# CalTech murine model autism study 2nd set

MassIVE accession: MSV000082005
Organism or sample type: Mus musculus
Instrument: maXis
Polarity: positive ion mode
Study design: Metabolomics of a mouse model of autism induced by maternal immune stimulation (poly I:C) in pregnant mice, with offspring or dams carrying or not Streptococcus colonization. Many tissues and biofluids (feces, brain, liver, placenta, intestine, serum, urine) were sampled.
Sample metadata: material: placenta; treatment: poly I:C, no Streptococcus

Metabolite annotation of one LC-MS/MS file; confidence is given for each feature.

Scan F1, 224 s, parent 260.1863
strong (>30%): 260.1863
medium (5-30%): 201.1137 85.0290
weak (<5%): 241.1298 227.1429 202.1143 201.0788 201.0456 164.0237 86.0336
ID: The ion is C13H26NO4+. Estimated probability 1.00.
Peaks: m/z 85.0290 C4H5O2+; m/z 201.1137 C10H17O4+ (C3H9N lost); m/z 260.1863 C13H26NO4+ (precursor)

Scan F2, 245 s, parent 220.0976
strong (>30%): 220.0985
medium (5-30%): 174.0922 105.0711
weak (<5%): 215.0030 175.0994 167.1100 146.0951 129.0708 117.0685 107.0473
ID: The ion is C12H14NO3+. Estimated probability 0.98.
Peaks: m/z 105.0711 C8H9+; m/z 129.0708 C10H9+ (C2H5NO3 lost); m/z 174.0922 C11H12NO+ (CH2O2 lost); m/z 175.0994 C11H13NO+•; m/z 220.0985 C12H14NO3+ (precursor)

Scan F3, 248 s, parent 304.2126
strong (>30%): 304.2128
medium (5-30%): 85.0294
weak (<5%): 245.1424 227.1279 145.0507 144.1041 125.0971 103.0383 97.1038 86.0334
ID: Lipid: CAR 8:0;O (C15H29NO5, [M+H]+). The places of the oxygens and of any double bond are not determined.
Peaks: m/z 85.0294 C4H5O2+; m/z 125.0971 C8H13O+; m/z 145.0507 C6H9O4+; m/z 227.1279 C12H19O4+ (C3H11NO lost); m/z 304.2128 C15H30NO5+ (precursor)

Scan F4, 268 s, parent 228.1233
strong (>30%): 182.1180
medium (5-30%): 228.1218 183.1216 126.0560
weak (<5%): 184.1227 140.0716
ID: C11H18NO4+; most likely C11H17NO4 as [M+H]+. No structure assigned. Likely class: Carboxylic acids and derivatives. Estimated probability 0.98.
Structure candidates for C11H17NO4 [M+H]+, most likely first: 2-(2,6-dioxopiperidin-1-yl)-4-methylpentanoic acid, CC(C)CC(C(=O)O)N1C(=O)CCCC1=O (12%); 2-(2,6-dioxopiperidin-1-yl)-3-methylpentanoic acid, CCC(C)C(C(=O)O)N1C(=O)CCCC1=O (12%); 2-(2,6-dioxopiperidin-1-yl)hexanoic acid, CCCCC(C(=O)O)N1C(=O)CCCC1=O (8%); none of these (68%)
Peaks: m/z 126.0560 C6H8NO2+; m/z 140.0716 C7H10NO2+ (C4H8O2 lost); m/z 182.1180 C10H16NO2+ (CH2O2 lost); m/z 228.1218 C11H18NO4+ (precursor)

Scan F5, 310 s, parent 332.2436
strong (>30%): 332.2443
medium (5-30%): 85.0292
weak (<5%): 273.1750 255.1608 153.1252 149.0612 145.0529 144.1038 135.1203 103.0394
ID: Fragments are those of a acylcarnitine. Mass fits CAR 10:0;O, C17H33NO5, as [M+H]+.
Peaks: m/z 85.0292 C4H5O2+; m/z 103.0394 C4H7O3+; m/z 149.0612 C9H9O2+; m/z 255.1608 C14H23O4+ (C3H11NO lost); m/z 332.2443 C17H34NO5+ (precursor)

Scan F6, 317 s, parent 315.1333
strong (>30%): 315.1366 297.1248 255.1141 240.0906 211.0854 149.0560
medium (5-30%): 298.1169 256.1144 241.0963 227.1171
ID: C17H19N2O4+; most likely C17H18N2O4 as [M+H]+. No structure assigned. Estimated probability 0.95.
Peaks: m/z 149.0560 C4H9N2O4+; m/z 211.0854 C10H13NO4+•; m/z 240.0906 C14H12N2O2+•; m/z 255.1141 C15H15N2O2+ (C2H4O2 lost); m/z 297.1248 C17H17N2O3+ (H2O lost); m/z 315.1366 C17H19N2O4+ (precursor)

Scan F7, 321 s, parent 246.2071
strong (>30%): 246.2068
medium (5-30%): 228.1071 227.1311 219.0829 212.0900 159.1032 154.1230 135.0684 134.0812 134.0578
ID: No annotation.

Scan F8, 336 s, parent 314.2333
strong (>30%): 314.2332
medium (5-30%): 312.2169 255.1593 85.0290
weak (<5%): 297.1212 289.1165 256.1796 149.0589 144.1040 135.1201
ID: Level 3: CAR 10:1 | C17H31NO4 | [M+H]+. Double-bond position and branching are not determined.
Peaks: m/z 85.0290 C4H5O2+; m/z 255.1593 C14H23O4+ (C3H9N lost); m/z 314.2332 C17H32NO4+ (precursor)

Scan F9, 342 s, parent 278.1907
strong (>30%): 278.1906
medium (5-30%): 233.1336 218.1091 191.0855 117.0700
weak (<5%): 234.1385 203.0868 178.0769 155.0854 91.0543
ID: The ion is C20H24N+. Likely class: Dibenzocycloheptenes. Estimated probability 1.00.
Peaks: m/z 91.0543 C7H7+; m/z 117.0700 C9H9+; m/z 155.0854 C12H11+; m/z 191.0855 C15H11+ (C5H13N lost); m/z 218.1091 C17H14+•; m/z 233.1336 C18H17+ (C2H7N lost); m/z 278.1906 C20H24N+ (precursor)

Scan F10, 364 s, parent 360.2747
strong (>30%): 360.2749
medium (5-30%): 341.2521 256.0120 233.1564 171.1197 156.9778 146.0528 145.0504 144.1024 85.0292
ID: CAR 12:0;O, C19H37NO5, [M+H]+; acylcarnitine by its class-specific fragments. Only the carbons, unsaturation and extra oxygens of the chain are known.
Peaks: m/z 85.0292 C4H5O2+; m/z 144.1024 C7H14NO2+; m/z 145.0504 C6H9O4+; m/z 360.2749 C19H38NO5+ (precursor)

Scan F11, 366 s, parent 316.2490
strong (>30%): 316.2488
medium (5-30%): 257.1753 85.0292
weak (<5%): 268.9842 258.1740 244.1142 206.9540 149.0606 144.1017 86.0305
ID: CAR 10:0, C17H33NO4, [M+H]+; acylcarnitine by its class-specific fragments. The spectrum gives chain length, not branching or attachment site.
Peaks: m/z 85.0292 C4H5O2+; m/z 144.1017 C7H14NO2+; m/z 257.1753 C14H25O4+ (C3H9N lost); m/z 316.2488 C17H34NO4+ (precursor)

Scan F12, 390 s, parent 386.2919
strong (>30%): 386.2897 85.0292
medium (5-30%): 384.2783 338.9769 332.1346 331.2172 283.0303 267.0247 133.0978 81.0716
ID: Level 3: CAR 14:1;O | C21H39NO5 | [M+H]+.
Peaks: m/z 85.0292 C4H5O2+; m/z 386.2897 C21H40NO5+ (precursor)

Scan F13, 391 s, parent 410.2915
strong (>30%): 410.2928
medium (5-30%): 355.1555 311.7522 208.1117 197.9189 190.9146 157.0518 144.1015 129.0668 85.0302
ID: Lipid: CAR 16:3;O (C23H39NO5, [M+H]+).

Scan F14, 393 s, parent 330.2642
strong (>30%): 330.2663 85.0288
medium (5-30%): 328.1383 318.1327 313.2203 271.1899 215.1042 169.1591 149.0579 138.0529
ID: Lipid: CAR 11:0 (C18H35NO4, [M+H]+). The spectrum gives chain length, not branching or attachment site.
Peaks: m/z 85.0288 C4H5O2+; m/z 169.1591 C11H21O+; m/z 330.2663 C18H36NO4+ (precursor)

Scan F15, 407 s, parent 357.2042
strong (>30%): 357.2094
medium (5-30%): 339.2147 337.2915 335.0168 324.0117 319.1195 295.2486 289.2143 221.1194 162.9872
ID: No confident match or formula.

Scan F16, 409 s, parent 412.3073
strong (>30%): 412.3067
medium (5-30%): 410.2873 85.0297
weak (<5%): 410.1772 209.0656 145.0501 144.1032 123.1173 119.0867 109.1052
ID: [M+H]+ of CAR 16:2;O, C23H41NO5 (rule-based lipid annotation). Only the carbons, unsaturation and extra oxygens of the chain are known.
Peaks: m/z 85.0297 C4H5O2+; m/z 119.0867 C9H11+; m/z 123.1173 C9H15+; m/z 144.1032 C7H14NO2+; m/z 145.0501 C6H9O4+; m/z 412.3067 C23H42NO5+ (precursor)

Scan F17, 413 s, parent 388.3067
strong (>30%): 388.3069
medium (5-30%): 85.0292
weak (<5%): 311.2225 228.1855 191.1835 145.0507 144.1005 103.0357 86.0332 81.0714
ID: The ion is C21H42NO5+. Estimated probability 1.00.
Peaks: m/z 85.0292 C4H5O2+; m/z 145.0507 C6H9O4+; m/z 311.2225 C18H31O4+ (C3H11NO lost); m/z 388.3069 C21H42NO5+ (precursor)

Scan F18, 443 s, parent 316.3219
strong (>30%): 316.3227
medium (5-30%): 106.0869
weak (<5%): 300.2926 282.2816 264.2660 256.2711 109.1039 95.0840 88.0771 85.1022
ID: The ion is C19H42NO2+. Estimated probability 1.00.
Peaks: m/z 85.1022 C6H13+; m/z 282.2816 C18H36NO+ (CH6O lost); m/z 316.3227 C19H42NO2+ (precursor)

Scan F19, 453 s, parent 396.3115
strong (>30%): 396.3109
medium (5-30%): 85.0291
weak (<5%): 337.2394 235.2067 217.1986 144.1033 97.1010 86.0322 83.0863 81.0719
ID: [M+H]+ of CAR 16:2, C23H41NO4 (rule-based lipid annotation).
Peaks: m/z 83.0863 C6H11+; m/z 85.0291 C4H5O2+; m/z 97.1010 C7H13+; m/z 144.1033 C7H14NO2+; m/z 235.2067 C16H27O+; m/z 337.2394 C20H33O4+ (C3H9N lost); m/z 396.3109 C23H42NO4+ (precursor)

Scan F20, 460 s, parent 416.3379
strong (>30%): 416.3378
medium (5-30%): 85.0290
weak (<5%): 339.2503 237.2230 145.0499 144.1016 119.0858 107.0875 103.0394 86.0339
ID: Level 3: CAR 16:0;O | C23H45NO5 | [M+H]+. The places of the oxygens and of any double bond are not determined.
Peaks: m/z 85.0290 C4H5O2+; m/z 103.0394 C4H7O3+; m/z 119.0858 C9H11+; m/z 144.1016 C7H14NO2+; m/z 145.0499 C6H9O4+; m/z 237.2230 C16H29O+; m/z 416.3378 C23H46NO5+ (precursor)

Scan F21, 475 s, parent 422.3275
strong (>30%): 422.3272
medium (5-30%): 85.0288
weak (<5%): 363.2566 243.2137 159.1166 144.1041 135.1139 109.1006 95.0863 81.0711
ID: Lipid: CAR 18:3 (C25H43NO4, [M+H]+). Double-bond position and branching are not determined.
Peaks: m/z 81.0711 C6H9+; m/z 85.0288 C4H5O2+; m/z 95.0863 C7H11+; m/z 422.3272 C25H44NO4+ (precursor)

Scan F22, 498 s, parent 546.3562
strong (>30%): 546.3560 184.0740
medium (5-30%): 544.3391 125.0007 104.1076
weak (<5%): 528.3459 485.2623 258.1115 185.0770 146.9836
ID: C28H53NO7P+; most likely C28H52NO7P as [M+H]+. No structure assigned. Estimated probability 1.00.
Peaks: m/z 104.1076 C5H14NO+; m/z 125.0007 C2H6O4P+; m/z 184.0740 C5H15NO4P+; m/z 528.3459 C28H51NO6P+ (H2O lost); m/z 546.3560 C28H53NO7P+ (precursor)

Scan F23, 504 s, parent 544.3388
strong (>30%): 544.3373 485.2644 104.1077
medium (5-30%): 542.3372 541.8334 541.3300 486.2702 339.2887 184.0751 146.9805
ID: C26H52NNaO7P+; most likely C26H52NO7P as [M+Na]+. No structure assigned. Estimated probability 0.95.
Peaks: m/z 104.1077 C5H14NO+; m/z 339.2887 C19H40NaO3+; m/z 485.2644 C23H43NaO7P+ (C3H9N lost); m/z 544.3373 C26H52NNaO7P+ (precursor)

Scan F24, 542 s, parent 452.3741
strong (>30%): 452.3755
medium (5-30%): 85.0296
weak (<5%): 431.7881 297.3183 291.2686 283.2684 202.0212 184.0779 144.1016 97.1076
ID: The ion is C27H50NO4+. Estimated probability 0.97.
Peaks: m/z 85.0296 C4H5O2+; m/z 144.1016 C7H14NO2+; m/z 291.2686 C20H35O+; m/z 452.3755 C27H50NO4+ (precursor)

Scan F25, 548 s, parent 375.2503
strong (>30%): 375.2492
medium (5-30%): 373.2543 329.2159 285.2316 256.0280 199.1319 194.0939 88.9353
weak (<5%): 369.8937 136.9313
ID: No confident match or formula.

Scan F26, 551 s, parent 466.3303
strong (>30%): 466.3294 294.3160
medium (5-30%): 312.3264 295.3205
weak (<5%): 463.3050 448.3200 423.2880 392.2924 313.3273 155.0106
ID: C23H49NO6P+; most likely C23H48NO6P as [M+H]+. No structure assigned. Estimated probability 0.97.
Structure candidates for C23H48NO6P [M+H]+, most likely first: CCCCCCCCC=CCCCCCCCCNCCOP(=O)(O)OCC(O)CO (in silico) (9%); none of these (91%)
Peaks: m/z 155.0106 C3H8O5P+; m/z 294.3160 C20H40N+; m/z 312.3264 C20H42NO+; m/z 423.2880 C21H44O6P+ (C2H5N lost); m/z 448.3200 C23H47NO5P+ (H2O lost); m/z 466.3294 C23H49NO6P+ (precursor)

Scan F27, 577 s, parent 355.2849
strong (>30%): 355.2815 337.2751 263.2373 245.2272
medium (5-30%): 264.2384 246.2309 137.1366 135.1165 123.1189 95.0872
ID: C21H38O4, seen as [M+H]+: MG 18:2.
Peaks: m/z 135.1165 C10H15+; m/z 245.2272 C18H29+; m/z 263.2373 C18H31O+ (C3H8O3 lost); m/z 337.2751 C21H37O3+ (H2O lost)

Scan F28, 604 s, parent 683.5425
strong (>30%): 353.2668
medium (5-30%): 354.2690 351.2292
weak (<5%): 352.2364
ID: The ion is C38H76NaO8+. Estimated probability 0.95.
Peaks: m/z 353.2668 C19H38NaO4+

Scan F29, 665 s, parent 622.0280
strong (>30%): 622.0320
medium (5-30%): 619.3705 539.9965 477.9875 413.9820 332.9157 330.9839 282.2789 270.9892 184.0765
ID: No annotation.

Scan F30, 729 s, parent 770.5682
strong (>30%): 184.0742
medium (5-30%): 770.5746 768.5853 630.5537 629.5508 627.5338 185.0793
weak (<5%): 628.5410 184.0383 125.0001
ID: Precursor ion composition C43H81NO8P+; no structure assigned.
Peaks: m/z 125.0001 C2H6O4P+; m/z 184.0742 C5H15NO4P+; m/z 770.5746 C43H81NO8P+ (precursor)
